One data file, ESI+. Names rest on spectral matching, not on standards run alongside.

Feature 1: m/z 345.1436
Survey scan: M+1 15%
91.054 / 8 <C7H7+ benzyl/tropylium>
119.049 / 7 <C8H7O+>
136.075 / 100 <C8H10NO+ tyrosine immonium>
165.054 / 4 <C9H9O3+ (*C(Cc1ccc(O)cc1)C(=O)O)>
182.080 / 5 <C9H12NO3+>
Which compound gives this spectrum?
Neutral formula C18H20N2O5 ([M+H]+); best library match Tyr-Tyr, SMILES NC(Cc1ccc(O)cc1)C(O)=NC(Cc1ccc(O)cc1)C(=O)O. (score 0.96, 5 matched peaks). Eluted at 8.6 min. Collision energy 35.

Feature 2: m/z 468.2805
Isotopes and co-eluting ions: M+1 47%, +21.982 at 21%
70.065 / 96 <C4H8N+>
89.059 / 22
92.867 / 22
127.086 / 32 <C6H11N2O+>
155.081 / 25 <C7H11N2O2+>
169.133 / 53 <C9H17N2O+>
197.127 / 29 <C10H17N2O2+>
215.138 / 33 <C10H19N2O3+>
272.159 / 61 <C12H22N3O4+>
468.281 / 100 <C22H38N5O6+ precursor>
What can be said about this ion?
Likely formula C22H37N5O6 ([M+H]+, ion C22H38N5O6+). Eluted at 8.1 min. Collision energy 35.
Chance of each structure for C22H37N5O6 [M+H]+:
CC(C)C(NC(=O)C1CCCN1C(=O)CNC(=O)C(NC(=O)C1CCCN1)C(C)C)C(=O)O (in silico) 22%
something else 78%

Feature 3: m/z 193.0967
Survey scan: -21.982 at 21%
59.049 / 4 <C3H7O+>
106.073 / 4
118.064 / 5 <C8H8N+ loss of C2H5NO2>
128.049 / 7 <C9H6N+ loss of CH7NO2>
146.059 / 100 <C9H8NO+ loss of CH5NO>
193.097 / 5 <C10H13N2O2+ precursor>
Identity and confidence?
Likely formula C10H12N2O2 ([M+H]+, ion C10H13N2O2+). Eluted at 7.6 min. Collision energy 35.

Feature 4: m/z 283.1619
80.115 / 8
89.059 / 28 <C4H9O2+>
105.968 / 9
124.953 / 9
140.068 / 45 <C5H11NNaO2+>
160.062 / 9
166.083 / 100 <C7H13NNaO2+>
Identity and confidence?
Composition C12H24N2NaO4+; not identified further. This ion alone may not settle the call. Eluted at 8.4 min. Collision energy 35.

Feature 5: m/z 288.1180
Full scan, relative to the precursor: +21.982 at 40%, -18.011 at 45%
68.049 / 27 <C4H6N+>
86.060 / 46 <C4H8NO+>
98.060 / 23 <C5H8NO+>
114.054 / 100 <C5H8NO2+>
142.049 / 46 <C6H8NO3+>
171.076 / 29 <C7H11N2O3+>
199.071 / 22 <C8H11N2O4+ loss of C3H7NO2>
270.107 / 28 <C11H16N3O5+ loss of H2O>
Identity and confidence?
Likely formula C11H17N3O6 ([M+H]+, ion C11H18N3O6+). Eluted at 8.7 min. Collision energy 35.

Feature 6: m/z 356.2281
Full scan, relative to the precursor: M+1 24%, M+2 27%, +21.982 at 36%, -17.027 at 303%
72.080 / 15 <C4H10N+>
86.096 / 17 <C5H12N+>
92.111 / 12
98.060 / 34 <C5H8NO+>
126.055 / 13 <C6H8NO2+>
129.102 / 20 <C6H13N2O+>
143.117 / 23 <C7H15N2O+>
160.144 / 38 <C7H18N3O+>
243.033 / 14
356.228 / 100 <C16H30N5O4+ precursor>
What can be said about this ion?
Composition C16H30N5O4+; not identified further. This ion alone may not settle the call. Eluted at 8.7 min. Collision energy 35.

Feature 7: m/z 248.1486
77.043 / 8
85.028 / 100 <C4H5O2+>
87.912 / 6
103.038 / 15 <C4H7O3+>
104.106 / 8 <C5H14NO+>
189.075 / 10 <C8H13O5+ loss of C3H9N>
200.081 / 6
248.148 / 34 <C11H22NO5+ precursor>
What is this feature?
Composition C11H22NO5+; not identified further. Likely class: Fatty Acyls. Eluted at 7.7 min. Collision energy 35.

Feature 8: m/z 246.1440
79.007 / 10
84.080 / 100 <C5H10N+>
86.060 / 12 <C4H8NO+>
129.102 / 46 <C6H13N2O+>
131.081 / 12 <C5H11N2O2+>
168.161 / 9
228.133 / 10 <C10H18N3O3+ loss of H2O>
246.144 / 17 <C10H20N3O4+ precursor>
What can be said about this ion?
Likely formula C10H19N3O4 ([M+H]+, ion C10H20N3O4+). Eluted at 7.9 min. Collision energy 35.
Chance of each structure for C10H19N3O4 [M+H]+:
3-[[(2S)-2,6-diaminohexanoyl]amino]-4-oxobutanoic acid, NCCCCC(N)C(=O)NC(C=O)CC(=O)O 9%
2-[(2-acetamidoacetyl)amino]-6-aminohexanoic acid, CC(=O)NCC(=O)NC(CCCCN)C(=O)O (in silico) 5%
something else 86%

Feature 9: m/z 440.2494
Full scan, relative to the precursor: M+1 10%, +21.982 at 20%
70.065 / 100 <C4H8N+>
127.086 / 83 <C6H11N2O+>
155.081 / 60 <C7H11N2O2+>
169.133 / 59 <C9H17N2O+>
187.107 / 32 <C8H15N2O3+>
197.128 / 22 <C10H17N2O2+>
244.128 / 77 <C10H18N3O4+>
325.187 / 19 <C17H27NO5+•>
353.182 / 20 <C18H27NO6+•>
440.249 / 92 <C20H34N5O6+ precursor>
Annotation?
Likely formula C20H33N5O6 ([M+H]+, ion C20H34N5O6+). Eluted at 9.0 min. Collision energy 35.
Chance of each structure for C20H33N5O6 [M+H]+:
CC(NC(=O)C1CCCN1C(=O)CNC(=O)C(NC(=O)C1CCCN1)C(C)C)C(=O)O (in silico) 14%
something else 86%

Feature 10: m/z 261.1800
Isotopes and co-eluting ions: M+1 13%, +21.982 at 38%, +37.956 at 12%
118.086 / 25 <C5H12NO2+>
144.101 / 100 <C7H14NO2+>
Which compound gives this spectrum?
Composition C12H25N2O4+; not identified further. Likely class: Carboxylic acids and derivatives. Eluted at 8.4 min. Collision energy 35.

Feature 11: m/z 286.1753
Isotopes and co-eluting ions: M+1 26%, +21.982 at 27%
57.000 / 11
58.061 / 11
70.065 / 25 <C4H8N+>
86.096 / 39 <C5H12N+>
116.070 / 100 <C5H10NO2+>
125.996 / 13
173.091 / 77 <C7H13N2O3+>
227.250 / 12
228.890 / 12
268.884 / 11
Best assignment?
Likely formula C13H23N3O4 ([M+H]+, ion C13H24N3O4+). Eluted at 9.1 min. Collision energy 35.
Chance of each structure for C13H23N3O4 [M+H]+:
CC(C)CC(N)C(=O)NCC(=O)N1CCCC1C(=O)O 13%
Ile-Gly-Pro, CCC(C)C(N)C(=O)NCC(=O)N1CCCC1C(=O)O 9%
something else 78%

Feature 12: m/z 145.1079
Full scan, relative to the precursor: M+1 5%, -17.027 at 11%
60.055 / 11
86.060 / 100 <C4H8NO+ loss of CH5N3>
128.081 / 9 <C5H10N3O+ loss of NH3>
145.108 / 6 <C5H13N4O+ precursor>
Identity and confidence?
Composition C5H13N4O+; not identified further. Eluted at 8.1 min. Collision energy 35.

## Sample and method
Source: Homo sapiens
Instrument: Obitrap ID-X Tribrid
Decomposition stage: Skeletonised
Method: HILIC, positive ESI, metabolomics
Time: 790 days post-mortem
Material: tibial bone
Clinical group: deceased body donor
Project: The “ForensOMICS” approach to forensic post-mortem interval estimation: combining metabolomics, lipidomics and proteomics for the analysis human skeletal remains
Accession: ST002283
